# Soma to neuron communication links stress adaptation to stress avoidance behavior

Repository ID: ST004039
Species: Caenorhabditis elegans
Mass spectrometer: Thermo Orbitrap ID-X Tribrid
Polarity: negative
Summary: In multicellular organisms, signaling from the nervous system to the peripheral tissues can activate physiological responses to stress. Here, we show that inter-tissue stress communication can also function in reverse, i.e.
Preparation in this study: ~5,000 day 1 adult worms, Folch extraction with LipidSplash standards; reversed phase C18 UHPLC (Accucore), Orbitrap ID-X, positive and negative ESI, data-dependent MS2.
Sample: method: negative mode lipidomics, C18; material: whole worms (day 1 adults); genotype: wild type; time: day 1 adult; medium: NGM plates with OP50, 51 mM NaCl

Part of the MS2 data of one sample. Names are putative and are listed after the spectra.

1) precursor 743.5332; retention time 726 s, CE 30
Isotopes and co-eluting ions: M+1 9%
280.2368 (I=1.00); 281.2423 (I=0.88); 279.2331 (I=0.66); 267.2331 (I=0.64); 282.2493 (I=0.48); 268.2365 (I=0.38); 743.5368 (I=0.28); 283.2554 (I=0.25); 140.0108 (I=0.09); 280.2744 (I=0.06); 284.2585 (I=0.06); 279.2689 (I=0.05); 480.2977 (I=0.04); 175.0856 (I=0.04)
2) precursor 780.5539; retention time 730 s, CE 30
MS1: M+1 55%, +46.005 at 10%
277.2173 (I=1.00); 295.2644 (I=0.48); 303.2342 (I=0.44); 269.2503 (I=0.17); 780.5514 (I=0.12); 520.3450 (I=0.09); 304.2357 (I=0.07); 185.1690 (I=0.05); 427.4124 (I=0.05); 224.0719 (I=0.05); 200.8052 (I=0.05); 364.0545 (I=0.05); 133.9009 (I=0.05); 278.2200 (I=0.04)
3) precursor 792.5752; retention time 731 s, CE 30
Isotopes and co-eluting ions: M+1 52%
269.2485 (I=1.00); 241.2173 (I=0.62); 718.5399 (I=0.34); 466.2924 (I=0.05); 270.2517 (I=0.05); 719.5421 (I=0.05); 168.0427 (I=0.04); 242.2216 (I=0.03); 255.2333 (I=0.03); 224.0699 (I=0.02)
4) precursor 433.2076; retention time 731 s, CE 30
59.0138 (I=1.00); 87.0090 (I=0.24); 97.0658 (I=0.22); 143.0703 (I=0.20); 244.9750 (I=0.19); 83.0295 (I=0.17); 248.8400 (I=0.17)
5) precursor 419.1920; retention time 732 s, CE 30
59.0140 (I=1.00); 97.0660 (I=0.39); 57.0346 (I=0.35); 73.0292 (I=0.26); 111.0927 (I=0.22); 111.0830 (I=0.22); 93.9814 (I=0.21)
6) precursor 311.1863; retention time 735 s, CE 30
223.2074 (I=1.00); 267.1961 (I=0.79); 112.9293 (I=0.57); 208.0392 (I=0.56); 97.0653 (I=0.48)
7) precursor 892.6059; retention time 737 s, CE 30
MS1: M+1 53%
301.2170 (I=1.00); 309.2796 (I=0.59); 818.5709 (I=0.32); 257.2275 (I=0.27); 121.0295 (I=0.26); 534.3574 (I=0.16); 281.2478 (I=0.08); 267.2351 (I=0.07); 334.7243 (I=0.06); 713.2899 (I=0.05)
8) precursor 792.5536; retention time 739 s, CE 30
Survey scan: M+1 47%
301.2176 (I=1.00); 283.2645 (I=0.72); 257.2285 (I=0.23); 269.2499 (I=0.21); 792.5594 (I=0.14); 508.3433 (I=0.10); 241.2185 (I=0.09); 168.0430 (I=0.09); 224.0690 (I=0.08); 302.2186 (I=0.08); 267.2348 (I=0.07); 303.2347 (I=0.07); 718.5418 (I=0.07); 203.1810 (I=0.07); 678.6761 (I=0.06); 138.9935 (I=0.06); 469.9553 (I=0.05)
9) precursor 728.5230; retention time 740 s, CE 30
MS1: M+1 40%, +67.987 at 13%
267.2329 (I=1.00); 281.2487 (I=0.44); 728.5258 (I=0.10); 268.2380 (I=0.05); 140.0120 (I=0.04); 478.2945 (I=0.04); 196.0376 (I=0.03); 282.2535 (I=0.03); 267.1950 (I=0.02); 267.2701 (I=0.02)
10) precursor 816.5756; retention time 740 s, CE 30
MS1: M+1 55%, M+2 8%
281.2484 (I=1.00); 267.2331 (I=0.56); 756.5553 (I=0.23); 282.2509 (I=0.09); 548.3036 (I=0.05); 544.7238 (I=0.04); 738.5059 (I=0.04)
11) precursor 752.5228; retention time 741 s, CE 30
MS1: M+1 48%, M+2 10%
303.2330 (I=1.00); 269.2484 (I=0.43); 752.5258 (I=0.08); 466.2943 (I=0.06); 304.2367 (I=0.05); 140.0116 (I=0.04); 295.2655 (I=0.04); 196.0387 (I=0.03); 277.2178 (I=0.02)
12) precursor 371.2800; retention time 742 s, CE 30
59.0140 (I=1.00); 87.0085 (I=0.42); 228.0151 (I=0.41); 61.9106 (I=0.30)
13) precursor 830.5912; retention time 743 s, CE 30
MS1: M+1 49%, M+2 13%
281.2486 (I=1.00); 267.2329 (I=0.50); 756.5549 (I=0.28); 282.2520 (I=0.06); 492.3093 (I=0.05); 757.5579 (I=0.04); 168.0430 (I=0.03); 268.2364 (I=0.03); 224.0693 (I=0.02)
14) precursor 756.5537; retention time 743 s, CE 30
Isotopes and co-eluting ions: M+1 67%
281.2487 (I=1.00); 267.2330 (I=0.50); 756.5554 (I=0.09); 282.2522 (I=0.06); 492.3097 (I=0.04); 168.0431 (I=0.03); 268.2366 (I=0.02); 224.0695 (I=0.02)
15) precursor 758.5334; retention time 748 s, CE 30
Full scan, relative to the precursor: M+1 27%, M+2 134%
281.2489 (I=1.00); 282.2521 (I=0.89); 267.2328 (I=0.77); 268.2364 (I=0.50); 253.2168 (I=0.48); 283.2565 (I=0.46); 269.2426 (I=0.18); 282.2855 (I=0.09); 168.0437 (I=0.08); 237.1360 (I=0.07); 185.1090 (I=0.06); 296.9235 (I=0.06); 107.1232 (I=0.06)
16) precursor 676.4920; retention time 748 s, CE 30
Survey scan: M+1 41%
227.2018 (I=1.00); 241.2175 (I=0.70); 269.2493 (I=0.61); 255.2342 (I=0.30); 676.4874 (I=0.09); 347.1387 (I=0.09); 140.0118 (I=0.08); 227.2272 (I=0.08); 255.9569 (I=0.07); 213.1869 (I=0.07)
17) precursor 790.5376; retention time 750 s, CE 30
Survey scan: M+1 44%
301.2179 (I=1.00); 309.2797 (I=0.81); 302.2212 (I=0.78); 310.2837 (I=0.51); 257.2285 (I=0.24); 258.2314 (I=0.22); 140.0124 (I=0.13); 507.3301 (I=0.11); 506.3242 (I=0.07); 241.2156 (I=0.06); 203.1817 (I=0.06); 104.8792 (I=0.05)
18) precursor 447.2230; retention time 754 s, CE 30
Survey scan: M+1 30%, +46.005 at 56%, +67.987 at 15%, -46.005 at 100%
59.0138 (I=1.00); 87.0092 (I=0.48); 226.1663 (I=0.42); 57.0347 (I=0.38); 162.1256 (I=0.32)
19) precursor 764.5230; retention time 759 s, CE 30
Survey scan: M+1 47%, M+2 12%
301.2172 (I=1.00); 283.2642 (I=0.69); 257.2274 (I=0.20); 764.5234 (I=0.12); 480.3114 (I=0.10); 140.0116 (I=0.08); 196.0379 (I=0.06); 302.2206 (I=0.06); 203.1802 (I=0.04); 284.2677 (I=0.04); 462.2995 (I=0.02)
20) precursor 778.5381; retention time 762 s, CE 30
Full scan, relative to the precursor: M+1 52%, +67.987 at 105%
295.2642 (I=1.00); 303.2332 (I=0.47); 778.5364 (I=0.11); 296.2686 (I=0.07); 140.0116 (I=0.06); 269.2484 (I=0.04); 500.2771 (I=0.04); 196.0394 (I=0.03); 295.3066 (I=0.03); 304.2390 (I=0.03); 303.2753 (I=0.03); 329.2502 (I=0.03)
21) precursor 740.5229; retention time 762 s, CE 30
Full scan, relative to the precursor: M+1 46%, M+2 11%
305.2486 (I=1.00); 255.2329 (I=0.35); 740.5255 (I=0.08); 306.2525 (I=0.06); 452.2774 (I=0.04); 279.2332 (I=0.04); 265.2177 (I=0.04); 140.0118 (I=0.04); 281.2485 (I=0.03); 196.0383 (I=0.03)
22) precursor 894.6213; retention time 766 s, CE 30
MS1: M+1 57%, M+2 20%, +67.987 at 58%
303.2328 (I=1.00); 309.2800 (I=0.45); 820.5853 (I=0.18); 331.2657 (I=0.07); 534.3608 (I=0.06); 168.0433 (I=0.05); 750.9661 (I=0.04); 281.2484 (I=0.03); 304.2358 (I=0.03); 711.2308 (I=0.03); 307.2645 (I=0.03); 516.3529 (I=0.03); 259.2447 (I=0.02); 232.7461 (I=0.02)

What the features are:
1 (743.5332): Unknown.
2 (780.5539): Ion C44H79NO8P-, likely [M-H]- of C44H80NO8P; structure open. Class: Glycerophospholipids. Confidence 0.97.
Annotated peaks: m/z 224.0719 C14H10NO2-; m/z 277.2173 C18H29O2-; m/z 295.2644 C19H35O2-; m/z 780.5514 C44H79NO8P- (precursor)
3 (792.5752): Head-group and chain ions give phosphatidylcholine: PC 15:0_17:0, C40H80NO8P, [M+CH3COO]-.
Annotated peaks: m/z 168.0427 C4H11NO4P-; m/z 241.2173 C15H29O2-; m/z 269.2485 C17H33O2-; m/z 718.5399 C39H77NO8P-
4 (433.2076): Ion formula C20H33O10-; adduct and structure open.
Annotated peaks: m/z 59.0138 C2H3O2-; m/z 87.0090 C3H3O3-; m/z 97.0658 C6H9O-
5 (419.1920): Ion formula C19H31O10-; adduct and structure open. Confidence 0.98.
Annotated peaks: m/z 57.0346 C3H5O-; m/z 59.0140 C2H3O2-; m/z 73.0292 C3H5O2-; m/z 97.0660 C6H9O-
6 (311.1863): Ion formula C17H27O5-; adduct and structure open. Confidence 0.94.
Annotated peaks: m/z 97.0653 C6H9O-; m/z 223.2074 C15H27O-; m/z 267.1961 C16H27O3-
7 (892.6059): [M+CH3COO]- of PC 20:1_20:5, C48H84NO8P (rule-based lipid annotation).
Annotated peaks: m/z 121.0295 C7H5O2-; m/z 257.2275 C19H29-; m/z 281.2478 C18H33O2-; m/z 301.2170 C20H29O2-; m/z 309.2796 C20H37O2-; m/z 534.3574 C27H53NO7P-; m/z 818.5709 C47H81NO8P-
8 (792.5536): Ion C45H79NO8P-, likely [M-H]- of C45H80NO8P; structure open. Class: Glycerophospholipids. Confidence 0.98.
Annotated peaks: m/z 168.0430 C4H11NO4P-; m/z 203.1810 C15H23-; m/z 224.0690 C7H15NO5P-; m/z 283.2645 C18H35O2-; m/z 301.2176 C20H29O2-; m/z 792.5594 C45H79NO8P- (precursor)
9 (728.5230): phosphatidylethanolamine; PE 17:1_18:1; C40H76NO8P; [M-H]-.
Annotated peaks: m/z 267.2329 C17H31O2-; m/z 281.2487 C18H33O2-; m/z 728.5258 C40H75NO8P- (precursor)
10 (816.5756): Lipid: PC 17:1_18:1 (C43H82NO8P, [M+HCOO]-). Chain lengths come from the fragments; sn-positions and double-bond positions are open.
Annotated peaks: m/z 267.2331 C17H31O2-; m/z 281.2484 C18H33O2-; m/z 756.5553 C42H79NO8P-
11 (752.5228): Fragments are those of a phosphatidylethanolamine. Mass fits PE 17:0_20:4, C42H76NO8P, as [M-H]-.
Annotated peaks: m/z 140.0116 C2H7NO4P-; m/z 269.2484 C17H33O2-; m/z 303.2330 C20H31O2-; m/z 466.2943 C22H45NO7P-; m/z 752.5258 C42H75NO8P- (precursor)
12 (371.2800): Ion formula C21H39O5-; adduct and structure open.
Annotated peaks: m/z 59.0140 C2H3O2-; m/z 87.0085 C3H3O3-
13 (830.5912): Head-group and chain ions give phosphatidylcholine: PC 17:1_18:1, C43H82NO8P, [M+CH3COO]-.
Annotated peaks: m/z 267.2329 C17H31O2-; m/z 281.2486 C18H33O2-; m/z 492.3093 C24H47NO7P-; m/z 756.5549 C42H79NO8P-
14 (756.5537): Ion C42H79NO8P-, likely [M-H]- of C42H80NO8P; structure open. Class: Glycerophospholipids.
Annotated peaks: m/z 267.2330 C17H31O2-; m/z 281.2487 C18H33O2-; m/z 492.3097 C24H47NO7P-; m/z 756.5554 C42H79NO8P- (precursor)
15 (758.5334): No confident match or formula.
16 (676.4920): Fragments are those of a phosphatidylethanolamine. Mass fits PE 31:0, C36H72NO8P, as [M-H]-.
Annotated peaks: m/z 140.0118 C2H7NO4P-; m/z 213.1869 C13H25O2-; m/z 227.2018 C14H27O2-; m/z 241.2175 C15H29O2-; m/z 269.2493 C17H33O2-; m/z 676.4874 C36H71NO8P- (precursor)
17 (790.5376): phosphatidylethanolamine; PE 20:1_20:5; C45H78NO8P; [M-H]-.
Annotated peaks: m/z 140.0124 C2H7NO4P-; m/z 301.2179 C20H29O2-; m/z 309.2797 C20H37O2-; m/z 506.3242 C25H49NO7P-
18 (447.2230): Ion formula C21H35O10-; adduct and structure open. Confidence 0.95.
Annotated peaks: m/z 57.0347 C3H5O-; m/z 59.0138 C2H3O2-; m/z 87.0092 C3H3O3-
19 (764.5230): PE 18:0_20:5, C43H76NO8P, [M-H]-; phosphatidylethanolamine by its class-specific fragments.
Annotated peaks: m/z 140.0116 C2H7NO4P-; m/z 196.0379 C5H11NO5P-; m/z 257.2274 C19H29-; m/z 283.2642 C18H35O2-; m/z 301.2172 C20H29O2-; m/z 764.5234 C43H75NO8P- (precursor)
20 (778.5381): Fragments are those of a phosphatidylethanolamine. Mass fits PE 19:1_20:4, C44H78NO8P, as [M-H]-.
Annotated peaks: m/z 140.0116 C2H7NO4P-; m/z 269.2484 C17H33O2-; m/z 295.2642 C19H35O2-; m/z 303.2332 C20H31O2-; m/z 778.5364 C44H77NO8P- (precursor)
21 (740.5229): phosphatidylethanolamine; PE 16:0_20:3; C41H76NO8P; [M-H]-.
Annotated peaks: m/z 255.2329 C16H31O2-; m/z 279.2332 C18H31O2-; m/z 305.2486 C20H33O2-; m/z 452.2774 C21H43NO7P-; m/z 740.5255 C41H75NO8P- (precursor)
22 (894.6213): Fragments are those of a phosphatidylcholine. Mass fits PC 20:1_20:4, C48H86NO8P, as [M+CH3COO]-.
Annotated peaks: m/z 168.0433 C4H11NO4P-; m/z 303.2328 C20H31O2-; m/z 309.2800 C20H37O2-; m/z 820.5853 C47H83NO8P-
